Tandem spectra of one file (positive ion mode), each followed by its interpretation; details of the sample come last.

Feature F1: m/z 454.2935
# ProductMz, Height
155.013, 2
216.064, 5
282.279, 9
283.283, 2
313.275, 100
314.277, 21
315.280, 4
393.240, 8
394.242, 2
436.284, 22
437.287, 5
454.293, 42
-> Fragments are those of a lysophosphatidylethanolamine. Mass fits LPE 16:0, C21H44NO7P, as [M+H]+. RT 499 s.
Peaks: 216.064: C5H15NO6P+ | 313.275: C19H37O3+ | 436.284: C21H43NO6P+ (loss of H2O) | 454.293: precursor

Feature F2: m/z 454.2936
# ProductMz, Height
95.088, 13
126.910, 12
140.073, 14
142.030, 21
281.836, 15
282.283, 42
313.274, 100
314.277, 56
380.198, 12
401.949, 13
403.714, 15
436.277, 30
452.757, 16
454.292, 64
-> Level 3: LPE 16:0 | C21H44NO7P | [M+H]+. RT 502 s.
Peaks: 140.073: C7H10NO2+ | 282.283: C18H36NO+ | 454.292: precursor

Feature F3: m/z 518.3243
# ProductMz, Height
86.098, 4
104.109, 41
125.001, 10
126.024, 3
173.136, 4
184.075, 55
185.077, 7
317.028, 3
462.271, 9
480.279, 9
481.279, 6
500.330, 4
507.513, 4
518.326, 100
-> Fragments are those of a lysophosphatidylcholine. Mass fits LPC 18:3, C26H48NO7P, as [M+H]+. Double-bond position and branching are not determined. RT 465 s.
Peaks: 125.001: C2H6O4P+ | 184.075: C5H15NO4P+ | 518.326: precursor

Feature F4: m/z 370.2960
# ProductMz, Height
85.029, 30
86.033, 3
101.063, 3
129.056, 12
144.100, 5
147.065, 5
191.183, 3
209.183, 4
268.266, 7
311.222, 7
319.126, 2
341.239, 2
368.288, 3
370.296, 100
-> The ion is C21H40NO4+. Confidence 0.94. RT 450 s.
Peaks: 85.029: C4H5O2+ | 129.056: C6H9O3+ | 268.266: C17H34NO+ | 370.296: precursor

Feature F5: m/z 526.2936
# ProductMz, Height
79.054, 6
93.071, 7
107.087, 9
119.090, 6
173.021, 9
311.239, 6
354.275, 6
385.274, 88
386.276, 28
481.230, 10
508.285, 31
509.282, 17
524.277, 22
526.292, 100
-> [M+H]+ of LPE 22:6, C27H44NO7P (rule-based lipid annotation). RT 485 s.
Peaks: 79.054: C6H7+ | 93.071: C7H9+ | 107.087: C8H11+ | 173.021: C3H10O6P+ | 508.285: C27H43NO6P+ (loss of H2O) | 526.292: precursor

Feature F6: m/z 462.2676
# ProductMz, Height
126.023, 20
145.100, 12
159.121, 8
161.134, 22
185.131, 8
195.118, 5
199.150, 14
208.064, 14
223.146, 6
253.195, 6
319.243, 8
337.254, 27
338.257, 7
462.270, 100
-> The ion is C26H40NO4S+. Confidence 0.97. RT 304 s.
Peaks: 126.023: C2H8NO3S+ | 159.121: C9H19S+ | 161.134: C12H17+ | 195.118: C15H15+ | 199.150: C15H19+ | 208.064: C7H14NO4S+ | 319.243: C24H31+ | 337.254: C24H33O+ | 462.270: precursor

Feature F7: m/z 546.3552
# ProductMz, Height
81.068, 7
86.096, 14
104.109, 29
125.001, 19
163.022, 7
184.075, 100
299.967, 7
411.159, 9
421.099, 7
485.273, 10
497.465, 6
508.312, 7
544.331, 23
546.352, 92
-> lysophosphatidylcholine; LPC 20:3; C28H52NO7P; [M+H]+. RT 509 s.
Peaks: 125.001: C2H6O4P+ | 184.075: C5H15NO4P+

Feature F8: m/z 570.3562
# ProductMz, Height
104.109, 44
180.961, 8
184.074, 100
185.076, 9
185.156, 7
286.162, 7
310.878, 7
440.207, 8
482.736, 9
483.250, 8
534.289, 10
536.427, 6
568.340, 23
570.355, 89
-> LPC 22:5, C30H52NO7P, [M+H]+; lysophosphatidylcholine by its class-specific fragments. RT 502 s.
Peaks: 184.074: C5H15NO4P+ | 185.156: C11H21O2+ | 286.162: C21H20N+ | 570.355: precursor

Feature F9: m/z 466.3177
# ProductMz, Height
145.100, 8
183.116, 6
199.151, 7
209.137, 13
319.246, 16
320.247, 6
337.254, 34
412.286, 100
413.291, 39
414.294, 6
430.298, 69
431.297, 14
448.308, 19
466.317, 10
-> glycocholic acid, C26H43NO6, [M+H]+, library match (level 2). SMILES CC(CCC(=O)NCC(=O)O)C1CCC2C3C(O)CC4CC(O)CCC4(C)C3CC(O)C12C. Compound class: Lipids and lipid-like molecules / Steroids and steroid derivatives. RT 370 s.
Peaks: 320.247: C16H34NO5+ | 337.254: C24H33O+ | 412.286: C26H38NO3+ (loss of 3 H2O) | 430.298: C26H40NO4+ (loss of 2 H2O) | 448.308: C26H42NO5+ (loss of H2O) | 466.317: precursor

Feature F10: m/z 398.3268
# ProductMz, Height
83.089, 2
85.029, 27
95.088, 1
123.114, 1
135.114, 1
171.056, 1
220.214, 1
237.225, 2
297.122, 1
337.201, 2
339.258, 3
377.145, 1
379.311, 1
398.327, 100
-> The ion is C23H44NO4+. Likely class: Fatty Acyls. Confidence 0.99. RT 496 s.
Peaks: 85.029: C4H5O2+ | 398.327: precursor

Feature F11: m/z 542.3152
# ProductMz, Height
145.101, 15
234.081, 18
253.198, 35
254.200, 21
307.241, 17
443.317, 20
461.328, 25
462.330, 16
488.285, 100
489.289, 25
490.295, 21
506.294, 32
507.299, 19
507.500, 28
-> The ion is C28H48NO7S+. Likely class: Steroids and steroid derivatives. Confidence 0.97. RT 370 s.
Chance of each structure for C28H47NO7S [M+H]+: CC(CCC(=O)NC1(CS(=O)(=O)O)CC1)C1CCC2C3C(O)CC4CC(O)CCC4(C)C3CC(O)C12C (14%) | CC(CCC(=O)N1CCC(S(=O)(=O)O)C1)C1CCC2C3C(O)CC4CC(O)CCC4(C)C3CC(O)C12C (14%) | CC(CCC(=O)NCCS(=O)(=O)O)C1CCC23C(C)OC4CC5CC(O)CCC5(C)C(CC(O)C12C)C43 (7%) | CC(=O)OC1CCC2(C)C(C1)CC(O)C1C2CCC2(C)C(C(C)CCC(=O)NCCS(=O)(=O)O)CCC12 (6%) | CC1(CCC(=O)NCCS(=O)(=O)O)CCCC23C(O)CC4C(C(O)CC5CC(O)CCC54C)C2CCC13 (3%) | not listed (56%)
Peaks: 234.081: C9H16NO4S+ | 253.198: C19H25+ | 443.317: C28H43O4+ (loss of H5NO3S) | 461.328: C28H45O5+ (loss of H3NO2S) | 488.285: C28H42NO4S+ (loss of 3 H2O)

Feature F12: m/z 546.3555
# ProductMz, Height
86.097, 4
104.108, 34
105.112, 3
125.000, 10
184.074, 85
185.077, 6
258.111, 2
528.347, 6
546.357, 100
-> Fragments are those of a lysophosphatidylcholine. Mass fits LPC 20:3, C28H52NO7P, as [M+H]+. Double-bond position and branching are not determined. RT 505 s.
Peaks: 86.097: C5H12N+ | 104.108: C5H14NO+ | 125.000: C2H6O4P+ | 184.074: C5H15NO4P+ | 528.347: C28H51NO6P+ (loss of H2O) | 546.357: precursor

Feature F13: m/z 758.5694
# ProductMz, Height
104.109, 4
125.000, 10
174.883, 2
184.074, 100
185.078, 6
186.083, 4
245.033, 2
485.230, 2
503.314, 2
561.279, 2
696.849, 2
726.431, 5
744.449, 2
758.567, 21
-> [M+H]+ of PC 34:2, C42H80NO8P (rule-based lipid annotation). RT 510 s.
Peaks: 125.000: C2H6O4P+ | 184.074: C5H15NO4P+ | 758.567: precursor

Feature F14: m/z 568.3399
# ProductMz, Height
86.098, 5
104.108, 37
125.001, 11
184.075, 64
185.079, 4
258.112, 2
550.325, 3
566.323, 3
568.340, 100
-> Level 3: LPC 22:6 | C30H50NO7P | [M+H]+. RT 491 s.
Peaks: 86.098: C5H12N+ | 104.108: C5H14NO+ | 125.001: C2H6O4P+ | 184.075: C5H15NO4P+ | 568.340: precursor

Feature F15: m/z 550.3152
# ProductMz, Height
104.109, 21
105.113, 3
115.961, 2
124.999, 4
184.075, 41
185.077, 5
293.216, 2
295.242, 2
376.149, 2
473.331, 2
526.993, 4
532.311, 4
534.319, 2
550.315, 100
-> The ion is C26H49NO9P+. Likely class: Glycerophospholipids. Confidence 0.99. RT 395 s.
Peaks: 104.109: C5H14NO+ | 184.075: C5H15NO4P+ | 295.242: C15H36O3P+ | 550.315: precursor

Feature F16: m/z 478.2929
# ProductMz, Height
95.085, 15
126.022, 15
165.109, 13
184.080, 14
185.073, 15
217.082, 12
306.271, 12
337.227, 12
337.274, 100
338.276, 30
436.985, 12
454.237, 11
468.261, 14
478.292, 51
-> LPE 18:2, C23H44NO7P, [M+H]+; lysophosphatidylethanolamine by its class-specific fragments. Double-bond position and branching are not determined. RT 486 s.
Peaks: 95.085: C7H11+ | 337.227: C19H31NO4+• | 478.292: precursor

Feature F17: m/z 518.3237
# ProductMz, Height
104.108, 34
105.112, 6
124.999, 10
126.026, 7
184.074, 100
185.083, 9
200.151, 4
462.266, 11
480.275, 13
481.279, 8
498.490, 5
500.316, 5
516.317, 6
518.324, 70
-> LPC 18:3, C26H48NO7P, [M+H]+; lysophosphatidylcholine by its class-specific fragments. Double-bond position and branching are not determined. RT 463 s.
Peaks: 104.108: C5H14NO+ | 184.074: C5H15NO4P+ | 185.083: C9H13O4+ | 462.266: C22H41NO7P+ (loss of C4H8) | 500.316: C26H47NO6P+ (loss of H2O)

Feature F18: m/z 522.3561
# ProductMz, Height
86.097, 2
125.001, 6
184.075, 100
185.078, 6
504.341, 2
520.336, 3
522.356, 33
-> The ion is C26H53NO7P+. Likely class: Glycerophospholipids. Confidence 1.00. RT 507 s.
Peaks: 125.001: C2H6O4P+ | 184.075: C5H15NO4P+ | 522.356: precursor

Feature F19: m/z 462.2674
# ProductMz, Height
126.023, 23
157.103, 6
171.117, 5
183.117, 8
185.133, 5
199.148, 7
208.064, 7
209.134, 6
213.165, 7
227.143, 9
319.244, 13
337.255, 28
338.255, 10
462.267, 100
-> Level 3: related to the [M+H-2H2O]+ ion of Taurodeoxycholic acid, CC(CCC(=O)NCCS(=O)(=O)O)C1CCC2C3CCC4CC(O)CCC4(C)C3CC(O)C12C, with -H2 (-2.0157 Da). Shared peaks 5, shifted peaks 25. That gives C26H40NO4S+. The scaffold is a hypothesis. RT 335 s.
Peaks: 126.023: C2H8NO3S+ | 157.103: C12H13+ | 209.134: C16H17+ | 213.165: C16H21+ | 319.244: C24H31+ | 337.255: C24H33O+ | 338.255: C20H36NOS+ | 462.267: precursor

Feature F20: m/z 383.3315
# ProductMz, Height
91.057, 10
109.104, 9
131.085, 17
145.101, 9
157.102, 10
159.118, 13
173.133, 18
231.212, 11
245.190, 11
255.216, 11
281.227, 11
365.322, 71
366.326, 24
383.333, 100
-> The ion is C27H43O+. Likely class: Steroids and steroid derivatives. Possibly formed in the source. Confidence 1.00. RT 426 s.
Peaks: 157.102: C12H13+ | 159.118: C12H15+ | 173.133: C13H17+ | 231.212: C17H27+ | 281.227: C21H29+ | 365.322: C27H41+ (loss of H2O) | 383.333: precursor

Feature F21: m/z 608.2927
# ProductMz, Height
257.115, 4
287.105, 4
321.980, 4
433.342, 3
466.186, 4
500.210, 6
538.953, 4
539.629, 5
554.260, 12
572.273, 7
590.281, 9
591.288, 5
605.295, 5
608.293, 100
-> Unknown. RT 400 s.

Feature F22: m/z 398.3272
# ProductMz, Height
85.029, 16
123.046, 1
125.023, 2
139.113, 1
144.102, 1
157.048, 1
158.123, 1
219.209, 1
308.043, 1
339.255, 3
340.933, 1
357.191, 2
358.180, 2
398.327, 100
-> [M+H]+ of CAR 16:1, C23H43NO4 (rule-based lipid annotation). RT 497 s.
Peaks: 85.029: C4H5O2+ | 139.113: C9H15O+ | 339.255: C20H35O4+ (loss of C3H9N) | 398.327: precursor

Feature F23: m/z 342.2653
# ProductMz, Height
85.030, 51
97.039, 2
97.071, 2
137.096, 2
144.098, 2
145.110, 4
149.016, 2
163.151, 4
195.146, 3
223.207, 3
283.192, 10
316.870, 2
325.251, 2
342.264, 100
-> The ion is C19H36NO4+. Likely class: Fatty Acyls. Confidence 0.95. RT 405 s.
Peaks: 85.030: C4H5O2+ | 223.207: C15H27O+ | 283.192: C16H27O4+ (loss of C3H9N) | 342.264: precursor

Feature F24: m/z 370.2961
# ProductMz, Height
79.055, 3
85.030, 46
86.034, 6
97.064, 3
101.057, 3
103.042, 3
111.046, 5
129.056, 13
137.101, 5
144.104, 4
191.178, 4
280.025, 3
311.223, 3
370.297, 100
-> Level 3: CAR 14:1 | C21H39NO4 | [M+H]+. Double-bond position and branching are not determined. RT 453 s.
Peaks: 79.055: C6H7+ | 85.030: C4H5O2+ | 111.046: C6H7O2+ | 129.056: C6H9O3+ | 144.104: C7H14NO2+ | 311.223: C18H31O4+ (loss of C3H9N) | 370.297: precursor

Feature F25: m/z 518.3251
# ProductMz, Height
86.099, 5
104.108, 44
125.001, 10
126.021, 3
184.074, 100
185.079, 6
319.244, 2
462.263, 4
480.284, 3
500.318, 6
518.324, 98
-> LPC 18:3, C26H48NO7P, [M+H]+; lysophosphatidylcholine by its class-specific fragments. RT 468 s.
Peaks: 104.108: C5H14NO+ | 125.001: C2H6O4P+ | 184.074: C5H15NO4P+ | 462.263: C22H41NO7P+ (loss of C4H8) | 500.318: C26H47NO6P+ (loss of H2O) | 518.324: precursor

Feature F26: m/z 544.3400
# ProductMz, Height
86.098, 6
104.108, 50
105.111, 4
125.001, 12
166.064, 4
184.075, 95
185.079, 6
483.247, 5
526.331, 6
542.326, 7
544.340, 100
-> lysophosphatidylcholine; LPC 20:4; C28H50NO7P; [M+H]+. RT 490 s.
Peaks: 86.098: C5H12N+ | 104.108: C5H14NO+ | 125.001: C2H6O4P+ | 166.064: C5H13NO3P+ | 184.075: C5H15NO4P+ | 526.331: C28H49NO6P+ (loss of H2O) | 544.340: precursor

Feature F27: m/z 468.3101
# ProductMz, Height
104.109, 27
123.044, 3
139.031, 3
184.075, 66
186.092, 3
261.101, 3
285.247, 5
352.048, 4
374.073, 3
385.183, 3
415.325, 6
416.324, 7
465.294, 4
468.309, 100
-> LPC 14:0, C22H46NO7P, [M+H]+; lysophosphatidylcholine by its class-specific fragments. Branching and the place of the chain on the backbone are not determined. RT 458 s.
Peaks: 123.044: C7H7O2+ | 184.075: C5H15NO4P+ | 468.309: precursor

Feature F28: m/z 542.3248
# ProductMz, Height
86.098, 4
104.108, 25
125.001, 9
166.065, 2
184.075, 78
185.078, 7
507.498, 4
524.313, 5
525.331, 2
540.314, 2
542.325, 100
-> lysophosphatidylcholine; LPC 20:5; C28H48NO7P; [M+H]+. The chain is known only by its carbons and double bonds. RT 465 s.
Peaks: 104.108: C5H14NO+ | 125.001: C2H6O4P+ | 184.075: C5H15NO4P+ | 542.325: precursor

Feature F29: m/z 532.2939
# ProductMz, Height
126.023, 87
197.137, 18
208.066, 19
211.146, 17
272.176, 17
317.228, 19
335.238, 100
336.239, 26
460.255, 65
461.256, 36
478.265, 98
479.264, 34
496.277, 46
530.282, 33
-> Likely formula C26H45NO8S ([M+H]+, ion C26H46NO8S+). Likely class: Steroids and steroid derivatives. Confidence 0.92. RT 283 s.
Peaks: 126.023: C2H8NO3S+ | 197.137: C12H21S+ | 208.066: C7H14NO4S+ | 317.228: C24H29+ | 335.238: C24H31O+ | 460.255: C26H38NO4S+ (loss of H8O4) | 478.265: C26H40NO5S+ (loss of 3 H2O) | 496.277: C26H42NO6S+ (loss of 2 H2O)

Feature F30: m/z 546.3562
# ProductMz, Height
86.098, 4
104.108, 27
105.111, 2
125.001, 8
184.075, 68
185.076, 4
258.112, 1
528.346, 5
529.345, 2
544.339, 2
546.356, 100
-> Level 3: LPC 20:3 | C28H52NO7P | [M+H]+. Double-bond position and branching are not determined. RT 505 s.
Peaks: 86.098: C5H12N+ | 104.108: C5H14NO+ | 125.001: C2H6O4P+ | 184.075: C5H15NO4P+ | 546.356: precursor

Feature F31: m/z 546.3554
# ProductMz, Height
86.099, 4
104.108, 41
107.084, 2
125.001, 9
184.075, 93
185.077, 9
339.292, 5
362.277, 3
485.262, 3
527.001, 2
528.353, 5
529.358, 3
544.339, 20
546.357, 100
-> lysophosphatidylcholine; LPC 20:3; C28H52NO7P; [M+H]+. RT 507 s.
Peaks: 104.108: C5H14NO+ | 125.001: C2H6O4P+ | 184.075: C5H15NO4P+ | 339.292: C21H39O3+ | 546.357: precursor

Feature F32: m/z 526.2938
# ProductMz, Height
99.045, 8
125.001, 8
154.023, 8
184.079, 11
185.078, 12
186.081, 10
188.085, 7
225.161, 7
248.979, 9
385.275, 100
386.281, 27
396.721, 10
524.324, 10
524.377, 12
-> Fragments are those of a lysophosphatidylethanolamine. Mass fits LPE 22:6, C27H44NO7P, as [M+H]+. RT 482 s.
Peaks: 99.045: C5H7O2+

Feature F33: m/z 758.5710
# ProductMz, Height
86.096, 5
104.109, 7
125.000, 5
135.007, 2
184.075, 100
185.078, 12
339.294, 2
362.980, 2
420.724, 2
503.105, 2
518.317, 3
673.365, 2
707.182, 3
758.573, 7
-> PC 34:2, C42H80NO8P, [M+H]+; phosphatidylcholine by its class-specific fragments. Only the total of carbons and double bonds is known. RT 507 s.
Peaks: 86.096: C5H12N+ | 104.109: C5H14NO+ | 125.000: C2H6O4P+ | 184.075: C5H15NO4P+ | 758.573: precursor

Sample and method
Organism: Mus musculus
Mass spectrometer: maXis 4G
Preparation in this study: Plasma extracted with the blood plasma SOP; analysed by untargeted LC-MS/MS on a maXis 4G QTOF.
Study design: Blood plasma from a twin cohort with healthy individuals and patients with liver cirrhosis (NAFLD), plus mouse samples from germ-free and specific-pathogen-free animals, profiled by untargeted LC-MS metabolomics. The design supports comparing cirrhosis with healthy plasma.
Group: germ-free mouse
Dataset: Nobel twin study blood plasma
Accession: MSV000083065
